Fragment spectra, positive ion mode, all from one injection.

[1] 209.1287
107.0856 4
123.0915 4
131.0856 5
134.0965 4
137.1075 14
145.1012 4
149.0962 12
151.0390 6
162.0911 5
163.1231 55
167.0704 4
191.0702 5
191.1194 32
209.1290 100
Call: Ion formula C11H17N2O2+; adduct and structure open. tR 192 s.
Peak assignments: 209.1290 precursor | 163.1231 C10H15N2+ (loss of CH2O2) | 162.0911 C10H12NO+ (loss of CH5NO) | 149.0962 C10H13O+ (loss of CH4N2O) | 137.1075 C8H13N2+ (loss of C3H4O2) | 134.0965 C9H12N+ (loss of C2H5NO2) | 131.0856 C10H11+ (loss of CH6N2O2) | 123.0915 C7H11N2+ (loss of C4H6O2) | 107.0856 C8H11+

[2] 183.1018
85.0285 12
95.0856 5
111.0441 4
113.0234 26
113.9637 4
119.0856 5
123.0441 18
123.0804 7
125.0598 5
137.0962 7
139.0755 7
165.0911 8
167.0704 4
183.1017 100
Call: Ion formula C10H15O3+; adduct and structure open. tR 173 s.
Peak assignments: 183.1017 precursor | 167.0704 C9H11O3+ (loss of CH4) | 165.0911 C10H13O2+ (loss of H2O) | 139.0755 C8H11O2+ (loss of C2H4O) | 137.0962 C9H13O+ (loss of CH2O2) | 125.0598 C7H9O2+ (loss of C3H6O) | 123.0804 C8H11O+ (loss of C2H4O2) | 123.0441 C7H7O2+ (loss of C3H8O) | 119.0856 C9H11+ (loss of CH2O2 + H2O) | 113.0234 C5H5O3+ (loss of C5H10) | 111.0441 C6H7O2+ (loss of C4H8O) | 95.0856 C7H11+ (loss of C3H4O3) | 85.0285 C4H5O2+ (loss of C6H10O)

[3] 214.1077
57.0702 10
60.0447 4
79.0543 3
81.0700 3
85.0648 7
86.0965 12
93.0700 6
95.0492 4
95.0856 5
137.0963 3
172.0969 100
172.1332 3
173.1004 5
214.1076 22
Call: Ion formula C10H16NO4+; adduct and structure open. tR 190 s.
Peak assignments: 214.1076 precursor | 172.0969 C8H14NO3+ (loss of C2H2O) | 95.0856 C7H11+ | 93.0700 C7H9+ | 85.0648 C5H9O+ | 57.0702 C4H9+

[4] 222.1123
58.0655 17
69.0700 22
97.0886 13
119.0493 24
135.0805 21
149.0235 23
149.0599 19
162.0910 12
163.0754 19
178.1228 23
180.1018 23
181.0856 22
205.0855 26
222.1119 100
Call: Ion formula C12H16NO3+; adduct and structure open. tR 176 s.
Peak assignments: 222.1119 precursor | 205.0855 C12H13O3+ (loss of NH3) | 181.0856 C10H13O3+ (loss of C2H3N) | 180.1018 C10H14NO2+ (loss of C2H2O) | 178.1228 C11H16NO+ (loss of CO2) | 163.0754 C10H11O2+ (loss of C2H5NO) | 162.0910 C10H12NO+ (loss of C2H4O2) | 149.0599 C9H9O2+ (loss of C3H7NO) | 149.0235 C8H5O3+ (loss of C4H11N) | 135.0805 C9H11O+ (loss of C3H5NO2) | 119.0493 C8H7O+ | 69.0700 C5H9+

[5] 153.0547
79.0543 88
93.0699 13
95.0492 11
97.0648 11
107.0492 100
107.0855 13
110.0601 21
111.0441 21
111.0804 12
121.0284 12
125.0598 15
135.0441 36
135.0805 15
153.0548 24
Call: Ion formula C8H9O3+; adduct and structure open. tR 175 s.
Peak assignments: 153.0548 precursor | 135.0441 C8H7O2+ (loss of H2O) | 125.0598 C7H9O2+ (loss of CO) | 121.0284 C7H5O2+ (loss of CH4O) | 111.0441 C6H7O2+ (loss of C2H2O) | 107.0492 C7H7O+ (loss of CH2O2) | 97.0648 C6H9O+ (loss of C2O2) | 95.0492 C6H7O+ (loss of C2H2O2) | 79.0543 C6H7+ (loss of C2H2O3)

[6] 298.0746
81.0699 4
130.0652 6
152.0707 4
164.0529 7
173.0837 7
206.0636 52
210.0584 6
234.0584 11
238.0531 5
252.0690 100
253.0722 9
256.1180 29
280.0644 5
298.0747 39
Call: Ion C13H16NO5S+, likely [M+H]+ of C13H15NO5S; structure open. tR 180 s.
Peak assignments: 298.0747 precursor | 280.0644 C13H14NO4S+ (loss of H2O) | 252.0690 C12H14NO3S+ (loss of CH2O2) | 238.0531 C11H12NO3S+ (loss of C2H4O2) | 234.0584 C12H12NO2S+ (loss of CH2O2 + H2O) | 210.0584 C10H12NO2S+ (loss of C3H4O3) | 206.0636 C11H12NOS+ (loss of C2H4O4) | 164.0529 C9H10NS+ | 152.0707 C8H10NO2+ | 130.0652 C9H8N+

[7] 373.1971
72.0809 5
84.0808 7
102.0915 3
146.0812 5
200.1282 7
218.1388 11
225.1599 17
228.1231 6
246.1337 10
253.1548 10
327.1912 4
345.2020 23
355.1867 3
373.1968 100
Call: Ion formula C17H29N2O7+; adduct and structure open. tR 206 s.
Peak assignments: 373.1968 precursor | 355.1867 C17H27N2O6+ (loss of H2O) | 345.2020 C16H29N2O6+ (loss of CO) | 327.1912 C16H27N2O5+ (loss of CH2O2) | 253.1548 C13H21N2O3+ | 246.1337 C11H20NO5+ | 228.1231 C11H18NO4+ | 225.1599 C12H21N2O2+ | 218.1388 C10H20NO4+ | 200.1282 C10H18NO3+ | 146.0812 C6H12NO3+ | 102.0915 C5H12NO+ | 84.0808 C5H10N+ | 72.0809 C4H10N+

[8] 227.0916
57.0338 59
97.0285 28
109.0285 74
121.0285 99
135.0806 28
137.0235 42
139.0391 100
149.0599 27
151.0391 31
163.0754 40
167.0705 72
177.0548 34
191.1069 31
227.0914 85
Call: Ion C11H15O5+, likely [M+H]+ of C11H14O5; structure open. tR 179 s.
Ranked candidates for C11H14O5 [M+H]+: Sarracenin, COC(=O)C1=COC2OC3CC1C2C(C)O3, p=0.20 | COC(=O)C1=COC2OC3OC(C)CC2C13, p=0.06 | (2'-oxodelitpyrone A, CCC(=O)C(O)c1c(OC)cc(=O)oc1C, p=0.03 | other, p=0.71
Peak assignments: 227.0914 precursor | 177.0548 C10H9O3+ (loss of CH6O2) | 167.0705 C9H11O3+ (loss of C2H4O2) | 163.0754 C10H11O2+ (loss of CH2O2 + H2O) | 151.0391 C8H7O3+ (loss of C3H8O2) | 149.0599 C9H9O2+ (loss of C2H6O3) | 139.0391 C7H7O3+ (loss of C4H8O2) | 137.0235 C7H5O3+ (loss of C4H10O2) | 135.0806 C9H11O+ (loss of C2H4O4) | 121.0285 C7H5O2+ | 109.0285 C6H5O2+ | 97.0285 C5H5O2+ | 57.0338 C3H5O+

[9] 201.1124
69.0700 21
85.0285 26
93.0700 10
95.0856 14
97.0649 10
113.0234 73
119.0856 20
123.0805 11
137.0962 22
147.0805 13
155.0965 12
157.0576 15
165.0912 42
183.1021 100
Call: Ion formula C10H17O4+; adduct and structure open. tR 184 s.
Peak assignments: 183.1021 C10H15O3+ (loss of H2O) | 165.0912 C10H13O2+ (loss of 2 H2O) | 147.0805 C10H11O+ (loss of 3 H2O) | 137.0962 C9H13O+ (loss of CH2O2 + H2O) | 123.0805 C8H11O+ (loss of C2H6O3) | 119.0856 C9H11+ (loss of CH6O4) | 113.0234 C5H5O3+ (loss of C5H12O) | 97.0649 C6H9O+ | 95.0856 C7H11+ | 93.0700 C7H9+ | 85.0285 C4H5O2+ | 69.0700 C5H9+

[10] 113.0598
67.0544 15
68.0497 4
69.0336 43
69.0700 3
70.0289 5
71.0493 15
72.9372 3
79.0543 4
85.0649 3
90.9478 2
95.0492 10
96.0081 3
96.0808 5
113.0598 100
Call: Ion formula C6H9O2+; adduct and structure open. tR 198 s.
Peak assignments: 113.0598 precursor | 95.0492 C6H7O+ (loss of H2O) | 85.0649 C5H9O+ (loss of CO) | 71.0493 C4H7O+ (loss of C2H2O) | 69.0700 C5H9+ (loss of CO2) | 69.0336 C4H5O+ (loss of C2H4O) | 67.0544 C5H7+ (loss of CH2O2)

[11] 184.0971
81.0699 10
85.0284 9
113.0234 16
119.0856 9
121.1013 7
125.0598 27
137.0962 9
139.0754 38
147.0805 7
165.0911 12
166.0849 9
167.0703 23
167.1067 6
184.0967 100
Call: Ion formula C9H14NO3+; adduct and structure open. tR 183 s.
Peak assignments: 184.0967 precursor | 167.0703 C9H11O3+ (loss of NH3) | 139.0754 C8H11O2+ (loss of CH3NO) | 125.0598 C7H9O2+ (loss of C2H5NO) | 113.0234 C5H5O3+ (loss of C4H9N) | 85.0284 C4H5O2+ (loss of C5H9NO) | 81.0699 C6H9+

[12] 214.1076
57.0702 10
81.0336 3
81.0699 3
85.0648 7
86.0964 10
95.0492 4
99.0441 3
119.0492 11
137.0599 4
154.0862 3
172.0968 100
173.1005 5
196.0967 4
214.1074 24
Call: Ion formula C10H16NO4+; adduct and structure open. tR 178 s.
Peak assignments: 214.1074 precursor | 196.0967 C10H14NO3+ (loss of H2O) | 172.0968 C8H14NO3+ (loss of C2H2O) | 137.0599 C8H9O2+ (loss of C2H7NO2) | 119.0492 C8H7O+ (loss of C2H9NO3) | 85.0648 C5H9O+ | 57.0702 C4H9+

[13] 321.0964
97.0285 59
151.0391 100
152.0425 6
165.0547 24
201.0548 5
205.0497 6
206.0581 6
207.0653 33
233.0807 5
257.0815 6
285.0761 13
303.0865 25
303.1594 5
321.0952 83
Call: Ion formula C16H17O7+; adduct and structure open. tR 193 s.
Peak assignments: 321.0952 precursor | 303.0865 C16H15O6+ (loss of H2O) | 285.0761 C16H13O5+ (loss of 2 H2O) | 257.0815 C15H13O4+ (loss of CH2O2 + H2O) | 233.0807 C13H13O4+ (loss of C3H4O3) | 207.0653 C11H11O4+ | 205.0497 C11H9O4+ | 201.0548 C12H9O3+ | 165.0547 C9H9O3+ | 151.0391 C8H7O3+ | 97.0285 C5H5O2+

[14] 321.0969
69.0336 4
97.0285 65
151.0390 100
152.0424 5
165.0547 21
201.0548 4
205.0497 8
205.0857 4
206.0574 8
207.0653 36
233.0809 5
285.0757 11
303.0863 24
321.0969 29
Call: Ion formula C16H17O7+; adduct and structure open. tR 183 s.
Peak assignments: 321.0969 precursor | 303.0863 C16H15O6+ (loss of H2O) | 285.0757 C16H13O5+ (loss of 2 H2O) | 233.0809 C13H13O4+ (loss of C3H4O3) | 207.0653 C11H11O4+ | 205.0497 C11H9O4+ | 165.0547 C9H9O3+ | 151.0390 C8H7O3+ | 97.0285 C5H5O2+

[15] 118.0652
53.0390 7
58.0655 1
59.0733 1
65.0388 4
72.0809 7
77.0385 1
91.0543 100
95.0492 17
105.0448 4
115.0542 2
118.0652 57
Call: Ion formula C8H8N+; adduct and structure open. tR 173 s.
Peak assignments: 118.0652 precursor | 91.0543 C7H7+ (loss of HCN) | 53.0390 C4H5+ (loss of C4H3N)

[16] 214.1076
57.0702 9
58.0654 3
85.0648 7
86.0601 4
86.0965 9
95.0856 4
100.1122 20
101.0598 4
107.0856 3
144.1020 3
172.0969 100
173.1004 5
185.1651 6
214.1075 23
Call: Ion formula C10H16NO4+; adduct and structure open. tR 201 s.
Peak assignments: 214.1075 precursor | 172.0969 C8H14NO3+ (loss of C2H2O) | 101.0598 C5H9O2+ | 100.1122 C6H14N+ | 86.0965 C5H12N+ | 85.0648 C5H9O+ | 57.0702 C4H9+

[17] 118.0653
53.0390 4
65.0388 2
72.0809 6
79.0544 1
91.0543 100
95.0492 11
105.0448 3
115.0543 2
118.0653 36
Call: Ion formula C8H8N+; adduct and structure open. tR 203 s.
Peak assignments: 118.0653 precursor | 91.0543 C7H7+ (loss of HCN) | 53.0390 C4H5+ (loss of C4H3N)

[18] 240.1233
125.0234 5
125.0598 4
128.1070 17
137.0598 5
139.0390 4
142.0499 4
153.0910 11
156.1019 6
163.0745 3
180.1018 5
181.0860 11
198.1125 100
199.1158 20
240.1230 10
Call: Ion C12H18NO4+, likely [M+H]+ of C12H17NO4; structure open. tR 181 s.
Peak assignments: 240.1230 precursor | 198.1125 C10H16NO3+ (loss of C2H2O) | 181.0860 C10H13O3+ (loss of C2H5NO) | 180.1018 C10H14NO2+ (loss of C2H4O2) | 156.1019 C8H14NO2+ (loss of C4H4O2) | 153.0910 C9H13O2+ (loss of C3H5NO2) | 142.0499 C6H8NO3+ (loss of C6H10O) | 137.0598 C8H9O2+ | 128.1070 C7H14NO+ | 125.0234 C6H5O3+

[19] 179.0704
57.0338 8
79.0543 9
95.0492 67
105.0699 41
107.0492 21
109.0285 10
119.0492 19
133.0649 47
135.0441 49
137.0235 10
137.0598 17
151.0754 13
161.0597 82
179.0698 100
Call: Ion formula C10H11O3+; adduct and structure open. tR 175 s.
Peak assignments: 179.0698 precursor | 161.0597 C10H9O2+ (loss of H2O) | 151.0754 C9H11O2+ (loss of CO) | 137.0598 C8H9O2+ (loss of C2H2O) | 137.0235 C7H5O3+ (loss of C3H6) | 135.0441 C8H7O2+ (loss of C2H4O) | 133.0649 C9H9O+ (loss of CH2O2) | 119.0492 C8H7O+ (loss of C2H4O2) | 109.0285 C6H5O2+ (loss of C4H6O) | 107.0492 C7H7O+ (loss of C3H4O2) | 105.0699 C8H9+ (loss of C2H2O3) | 95.0492 C6H7O+ (loss of C4H4O2) | 79.0543 C6H7+ | 57.0338 C3H5O+

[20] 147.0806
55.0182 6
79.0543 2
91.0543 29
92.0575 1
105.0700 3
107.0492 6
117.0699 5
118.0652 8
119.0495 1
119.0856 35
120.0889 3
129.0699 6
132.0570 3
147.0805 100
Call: Ion formula C10H11O+; adduct and structure open. tR 191 s.
Peak assignments: 147.0805 precursor | 129.0699 C10H9+ (loss of H2O) | 119.0856 C9H11+ (loss of CO) | 119.0495 C8H7O+ (loss of C2H4) | 117.0699 C9H9+ (loss of CH2O) | 107.0492 C7H7O+ (loss of C3H4) | 105.0700 C8H9+ (loss of C2H2O) | 91.0543 C7H7+ (loss of C3H4O) | 79.0543 C6H7+ (loss of C4H4O) | 55.0182 C3H3O+ (loss of C7H8)

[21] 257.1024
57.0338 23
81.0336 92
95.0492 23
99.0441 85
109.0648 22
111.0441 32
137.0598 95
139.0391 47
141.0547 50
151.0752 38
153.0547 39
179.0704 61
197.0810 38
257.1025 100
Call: Ion formula C12H17O6+; adduct and structure open. tR 185 s.
Peak assignments: 257.1025 precursor | 197.0810 C10H13O4+ (loss of C2H4O2) | 179.0704 C10H11O3+ (loss of C2H6O3) | 153.0547 C8H9O3+ | 151.0752 C9H11O2+ | 141.0547 C7H9O3+ | 139.0391 C7H7O3+ | 137.0598 C8H9O2+ | 111.0441 C6H7O2+ | 109.0648 C7H9O+ | 99.0441 C5H7O2+ | 95.0492 C6H7O+ | 81.0336 C5H5O+ | 57.0338 C3H5O+

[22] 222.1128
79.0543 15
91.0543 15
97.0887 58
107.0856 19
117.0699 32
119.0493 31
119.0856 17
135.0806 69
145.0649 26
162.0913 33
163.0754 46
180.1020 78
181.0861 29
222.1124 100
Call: Ion formula C12H16NO3+; adduct and structure open. tR 199 s.
Peak assignments: 222.1124 precursor | 181.0861 C10H13O3+ (loss of C2H3N) | 180.1020 C10H14NO2+ (loss of C2H2O) | 163.0754 C10H11O2+ (loss of C2H5NO) | 162.0913 C10H12NO+ (loss of C2H4O2) | 145.0649 C10H9O+ (loss of C2H7NO2) | 135.0806 C9H11O+ (loss of C3H5NO2) | 119.0856 C9H11+ | 119.0493 C8H7O+ | 117.0699 C9H9+ | 107.0856 C8H11+ | 91.0543 C7H7+ | 79.0543 C6H7+

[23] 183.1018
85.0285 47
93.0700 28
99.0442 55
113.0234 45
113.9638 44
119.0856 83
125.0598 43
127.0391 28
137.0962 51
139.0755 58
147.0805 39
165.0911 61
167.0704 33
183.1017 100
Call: Ion formula C10H15O3+; adduct and structure open. tR 194 s.
Peak assignments: 183.1017 precursor | 167.0704 C9H11O3+ (loss of CH4) | 165.0911 C10H13O2+ (loss of H2O) | 147.0805 C10H11O+ (loss of 2 H2O) | 139.0755 C8H11O2+ (loss of C2H4O) | 137.0962 C9H13O+ (loss of CH2O2) | 127.0391 C6H7O3+ (loss of C4H8) | 125.0598 C7H9O2+ (loss of C3H6O) | 119.0856 C9H11+ (loss of CH2O2 + H2O) | 113.0234 C5H5O3+ (loss of C5H10) | 99.0442 C5H7O2+ (loss of C5H8O) | 93.0700 C7H9+ (loss of C3H6O3) | 85.0285 C4H5O2+ (loss of C6H10O)

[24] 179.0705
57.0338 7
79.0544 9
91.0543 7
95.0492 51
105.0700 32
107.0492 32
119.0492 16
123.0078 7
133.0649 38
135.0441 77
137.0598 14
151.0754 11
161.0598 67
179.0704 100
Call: Ion formula C10H11O3+; adduct and structure open. tR 197 s.
Peak assignments: 179.0704 precursor | 161.0598 C10H9O2+ (loss of H2O) | 151.0754 C9H11O2+ (loss of CO) | 137.0598 C8H9O2+ (loss of C2H2O) | 135.0441 C8H7O2+ (loss of C2H4O) | 133.0649 C9H9O+ (loss of CH2O2) | 119.0492 C8H7O+ (loss of C2H4O2) | 107.0492 C7H7O+ (loss of C3H4O2) | 105.0700 C8H9+ (loss of C2H2O3) | 95.0492 C6H7O+ (loss of C4H4O2) | 91.0543 C7H7+ (loss of C3H4O3) | 79.0544 C6H7+ | 57.0338 C3H5O+

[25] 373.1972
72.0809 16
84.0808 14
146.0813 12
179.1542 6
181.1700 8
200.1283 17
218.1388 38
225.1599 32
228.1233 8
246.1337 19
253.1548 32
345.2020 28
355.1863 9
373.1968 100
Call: Ion C17H29N2O7+, likely [M+H]+ of C17H28N2O7; structure open. tR 184 s.
Peak assignments: 373.1968 precursor | 355.1863 C17H27N2O6+ (loss of H2O) | 345.2020 C16H29N2O6+ (loss of CO) | 253.1548 C13H21N2O3+ | 246.1337 C11H20NO5+ | 228.1233 C11H18NO4+ | 225.1599 C12H21N2O2+ | 218.1388 C10H20NO4+ | 200.1283 C10H18NO3+ | 181.1700 C11H21N2+ | 179.1542 C11H19N2+ | 146.0813 C6H12NO3+ | 84.0808 C5H10N+ | 72.0809 C4H10N+

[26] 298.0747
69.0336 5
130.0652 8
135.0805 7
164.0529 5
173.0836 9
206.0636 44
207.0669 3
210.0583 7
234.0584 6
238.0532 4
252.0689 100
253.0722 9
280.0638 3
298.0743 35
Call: Ion C13H16NO5S+, likely [M+H]+ of C13H15NO5S; structure open. tR 201 s.
Peak assignments: 298.0743 precursor | 252.0689 C12H14NO3S+ (loss of CH2O2) | 234.0584 C12H12NO2S+ (loss of CH2O2 + H2O) | 210.0583 C10H12NO2S+ (loss of C3H4O3) | 206.0636 C11H12NOS+ (loss of C2H4O4) | 164.0529 C9H10NS+ | 135.0805 C9H11O+ | 130.0652 C9H8N+ | 69.0336 C4H5O+

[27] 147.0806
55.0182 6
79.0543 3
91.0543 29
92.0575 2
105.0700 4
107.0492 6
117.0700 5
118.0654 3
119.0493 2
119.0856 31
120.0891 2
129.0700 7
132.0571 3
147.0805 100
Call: Ion formula C10H11O+; adduct and structure open. tR 202 s.
Peak assignments: 147.0805 precursor | 132.0571 C9H8O+• | 129.0700 C10H9+ (loss of H2O) | 119.0856 C9H11+ (loss of CO) | 119.0493 C8H7O+ (loss of C2H4) | 117.0700 C9H9+ (loss of CH2O) | 107.0492 C7H7O+ (loss of C3H4) | 105.0700 C8H9+ (loss of C2H2O) | 91.0543 C7H7+ (loss of C3H4O) | 79.0543 C6H7+ (loss of C4H4O) | 55.0182 C3H3O+ (loss of C7H8)

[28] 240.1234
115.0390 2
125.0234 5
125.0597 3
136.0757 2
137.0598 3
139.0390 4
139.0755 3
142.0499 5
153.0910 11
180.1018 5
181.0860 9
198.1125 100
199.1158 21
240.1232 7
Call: Ion C12H18NO4+, likely [M+H]+ of C12H17NO4; structure open. tR 192 s.
Peak assignments: 240.1232 precursor | 198.1125 C10H16NO3+ (loss of C2H2O) | 181.0860 C10H13O3+ (loss of C2H5NO) | 180.1018 C10H14NO2+ (loss of C2H4O2) | 153.0910 C9H13O2+ (loss of C3H5NO2) | 142.0499 C6H8NO3+ (loss of C6H10O) | 125.0234 C6H5O3+

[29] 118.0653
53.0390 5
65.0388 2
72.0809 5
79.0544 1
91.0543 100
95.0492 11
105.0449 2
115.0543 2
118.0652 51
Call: Ion formula C8H8N+; adduct and structure open. tR 185 s.
Peak assignments: 118.0652 precursor | 91.0543 C7H7+ (loss of HCN) | 53.0390 C4H5+ (loss of C4H3N)

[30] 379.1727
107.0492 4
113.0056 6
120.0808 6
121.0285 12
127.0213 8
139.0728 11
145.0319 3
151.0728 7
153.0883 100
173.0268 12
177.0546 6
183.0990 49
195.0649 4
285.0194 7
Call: No annotation. tR 184 s.

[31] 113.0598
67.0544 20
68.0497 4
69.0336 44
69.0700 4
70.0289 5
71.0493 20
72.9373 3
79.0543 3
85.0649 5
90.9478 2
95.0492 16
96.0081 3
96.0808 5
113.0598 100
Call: Ion formula C6H9O2+; adduct and structure open. May be an in-source fragment. tR 187 s.
Peak assignments: 113.0598 precursor | 95.0492 C6H7O+ (loss of H2O) | 85.0649 C5H9O+ (loss of CO) | 71.0493 C4H7O+ (loss of C2H2O) | 69.0700 C5H9+ (loss of CO2) | 69.0336 C4H5O+ (loss of C2H4O) | 67.0544 C5H7+ (loss of CH2O2)

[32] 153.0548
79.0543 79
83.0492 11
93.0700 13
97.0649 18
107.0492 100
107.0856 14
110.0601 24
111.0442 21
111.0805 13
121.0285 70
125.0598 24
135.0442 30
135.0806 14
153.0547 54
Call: Ion formula C8H9O3+; adduct and structure open. May be an in-source fragment. tR 186 s.
Peak assignments: 153.0547 precursor | 135.0442 C8H7O2+ (loss of H2O) | 125.0598 C7H9O2+ (loss of CO) | 121.0285 C7H5O2+ (loss of CH4O) | 111.0442 C6H7O2+ (loss of C2H2O) | 107.0492 C7H7O+ (loss of CH2O2) | 97.0649 C6H9O+ (loss of C2O2) | 83.0492 C5H7O+ (loss of C3H2O2) | 79.0543 C6H7+ (loss of C2H2O3)

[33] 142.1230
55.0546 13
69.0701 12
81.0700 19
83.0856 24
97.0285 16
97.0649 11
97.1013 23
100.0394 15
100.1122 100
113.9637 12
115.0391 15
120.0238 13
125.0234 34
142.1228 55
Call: Ion formula C8H16NO+; adduct and structure open. tR 195 s.
Peak assignments: 142.1228 precursor | 100.1122 C6H14N+ (loss of C2H2O) | 97.1013 C7H13+ (loss of CH3NO) | 97.0649 C6H9O+ (loss of C2H7N) | 83.0856 C6H11+ (loss of C2H5NO) | 81.0700 C6H9+ (loss of C2H7NO) | 69.0701 C5H9+ (loss of C3H7NO) | 55.0546 C4H7+ (loss of C4H9NO)

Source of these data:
Species: Alternaria
MS platform: Q Exactive
Sample: extract: ethyl acetate; method: C18 reverse phase, positive ESI, Q Exactive; time: 3 weeks; material: fungal culture extract
Title: Chemical and Genetic Fungal Diversity
Repository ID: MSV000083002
